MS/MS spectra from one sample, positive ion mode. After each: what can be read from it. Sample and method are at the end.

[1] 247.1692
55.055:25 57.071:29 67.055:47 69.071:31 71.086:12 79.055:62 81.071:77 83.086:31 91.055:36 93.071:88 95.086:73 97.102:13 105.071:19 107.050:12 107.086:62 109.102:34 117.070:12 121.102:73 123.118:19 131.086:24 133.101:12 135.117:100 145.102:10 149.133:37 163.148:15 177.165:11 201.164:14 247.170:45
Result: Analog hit: FA 18:3;O | [M+H-H2O]+ | delta -30.0470 | -C2H6. That gives C16H23O2+. Treat the relationship as a lead only. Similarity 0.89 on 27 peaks. Retention time: 0.2 min.
Annotated peaks: 55.055 C4H7+; 57.071 C4H9+; 67.055 C5H7+; 69.071 C5H9+; 79.055 C6H7+; 81.071 C6H9+; 83.086 C6H11+; 91.055 C7H7+; 93.071 C7H9+; 95.086 C7H11+; 97.102 C7H13+; 105.071 C8H9+; 107.050 C7H7O+; 107.086 C8H11+; 109.102 C8H13+; 117.070 C9H9+; 121.102 C9H13+; 123.118 C9H15+; 131.086 C10H11+; 133.101 C10H13+; 135.117 C10H15+; 145.102 C11H13+; 149.133 C11H17+ (loss of C5H6O2); 163.148 C12H19+ (loss of C4H4O2); 247.170 precursor

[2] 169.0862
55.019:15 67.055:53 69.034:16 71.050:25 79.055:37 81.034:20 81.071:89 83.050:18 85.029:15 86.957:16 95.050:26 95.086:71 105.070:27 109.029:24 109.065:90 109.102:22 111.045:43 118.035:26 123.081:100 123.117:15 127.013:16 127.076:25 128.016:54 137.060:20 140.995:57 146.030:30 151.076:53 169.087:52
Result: The ion is C9H13O3+. Estimated probability 1.00. Retention time: 2.3 min.
Annotated peaks: 55.019 C3H3O+; 67.055 C5H7+; 69.034 C4H5O+; 71.050 C4H7O+ (loss of C5H6O2); 79.055 C6H7+ (loss of C3H6O3); 81.034 C5H5O+ (loss of C4H8O2); 81.071 C6H9+ (loss of C3H4O3); 83.050 C5H7O+ (loss of C4H6O2); 85.029 C4H5O2+ (loss of C5H8O); 95.050 C6H7O+ (loss of C3H6O2); 95.086 C7H11+ (loss of C2H2O3); 105.070 C8H9+ (loss of CH2O2 + H2O); 109.029 C6H5O2+ (loss of C3H8O); 109.065 C7H9O+ (loss of C2H4O2); 111.045 C6H7O2+ (loss of C3H6O); 123.081 C8H11O+ (loss of CH2O2); 127.076 C7H11O2+ (loss of C2H2O); 137.060 C8H9O2+ (loss of CH4O); 151.076 C9H11O2+ (loss of H2O); 169.087 precursor
Chance of each structure for C9H12O3 [M+H]+: 3-methyl-2-(3-oxobutyl)-2H-furan-5-one, CC(=O)CCC1OC(=O)C=C1C (0.09); Epoxyoxophorone, CC1(C)CC(=O)C2OC2(C)C1=O (0.04); 2-(3-oxobutyl)cyclopentane-1,3-dione, CC(=O)CCC1C(=O)CCC1=O (0.03); CC(=O)CCC1=C(C)COC1=O (in silico) (0.03); other (0.81)

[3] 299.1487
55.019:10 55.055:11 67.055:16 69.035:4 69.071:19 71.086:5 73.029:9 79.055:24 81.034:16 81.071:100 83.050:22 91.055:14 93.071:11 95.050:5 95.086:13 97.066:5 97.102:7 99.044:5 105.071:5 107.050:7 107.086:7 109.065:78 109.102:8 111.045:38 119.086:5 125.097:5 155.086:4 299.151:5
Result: The ion is C15H23O6+. Estimated probability 0.99. Retention time: 2.5 min.
Annotated peaks: 55.019 C3H3O+; 55.055 C4H7+; 67.055 C5H7+; 69.035 C4H5O+; 69.071 C5H9+; 71.086 C5H11+; 73.029 C3H5O2+; 79.055 C6H7+; 81.034 C5H5O+; 81.071 C6H9+; 83.050 C5H7O+; 91.055 C7H7+; 93.071 C7H9+; 95.050 C6H7O+; 95.086 C7H11+; 97.066 C6H9O+; 97.102 C7H13+; 99.044 C5H7O2+; 105.071 C8H9+; 107.050 C7H7O+; 107.086 C8H11+; 109.065 C7H9O+; 109.102 C8H13+; 111.045 C6H7O2+; 119.086 C9H11+; 125.097 C8H13O+; 155.086 C12H11+; 299.151 precursor

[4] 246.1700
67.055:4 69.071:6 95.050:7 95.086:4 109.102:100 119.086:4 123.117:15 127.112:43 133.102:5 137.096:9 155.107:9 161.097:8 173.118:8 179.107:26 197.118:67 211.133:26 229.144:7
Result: The ion is C12H24NO4+. Estimated probability 1.00. Retention time: 2.6 min.
Annotated peaks: 69.071 C5H9+; 95.050 C6H7O+; 109.102 C8H13+; 119.086 C9H11+; 123.117 C9H15+; 127.112 C8H15O+; 133.102 C10H13+; 137.096 C9H13O+; 155.107 C9H15O2+ (loss of C3H9NO2); 161.097 C11H13O+ (loss of CH11NO3); 173.118 C9H17O3+ (loss of C3H7NO); 179.107 C11H15O2+ (loss of CH9NO2); 197.118 C11H17O3+ (loss of CH7NO); 211.133 C12H19O3+ (loss of H2O + NH3); 229.144 C12H21O4+ (loss of NH3)

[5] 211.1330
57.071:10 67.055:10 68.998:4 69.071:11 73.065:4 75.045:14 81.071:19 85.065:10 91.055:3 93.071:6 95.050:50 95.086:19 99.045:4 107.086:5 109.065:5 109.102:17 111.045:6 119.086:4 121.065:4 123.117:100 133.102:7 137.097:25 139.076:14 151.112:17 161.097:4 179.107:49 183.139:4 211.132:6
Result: The ion is C12H19O3+. Estimated probability 1.00. Retention time: 2.6 min.
Annotated peaks: 57.071 C4H9+; 67.055 C5H7+; 69.071 C5H9+; 75.045 C3H7O2+; 81.071 C6H9+; 85.065 C5H9O+; 93.071 C7H9+; 95.050 C6H7O+; 95.086 C7H11+; 107.086 C8H11+; 109.065 C7H9O+; 109.102 C8H13+; 111.045 C6H7O2+; 119.086 C9H11+ (loss of C3H8O3); 123.117 C9H15+ (loss of C3H4O3); 133.102 C10H13+ (loss of C2H6O3); 137.097 C9H13O+ (loss of C3H6O2); 139.076 C8H11O2+ (loss of C4H8O); 151.112 C10H15O+ (loss of C2H4O2); 161.097 C11H13O+ (loss of CH6O2); 179.107 C11H15O2+ (loss of CH4O); 211.132 precursor

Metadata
Organism or sample type: Mus musculus
Mass spectrometer: Q Exactive Plus
This injection: health: influenza; treatment: influenza A virus infection; material: lung tissue; extract: methanol-water then dichloromethane-methanol; method: C8 reverse phase, positive polarity, ddMS2, Q Exactive Plus; latitude and longitude as deposited: 35.19 N, 97.44 W
Dataset: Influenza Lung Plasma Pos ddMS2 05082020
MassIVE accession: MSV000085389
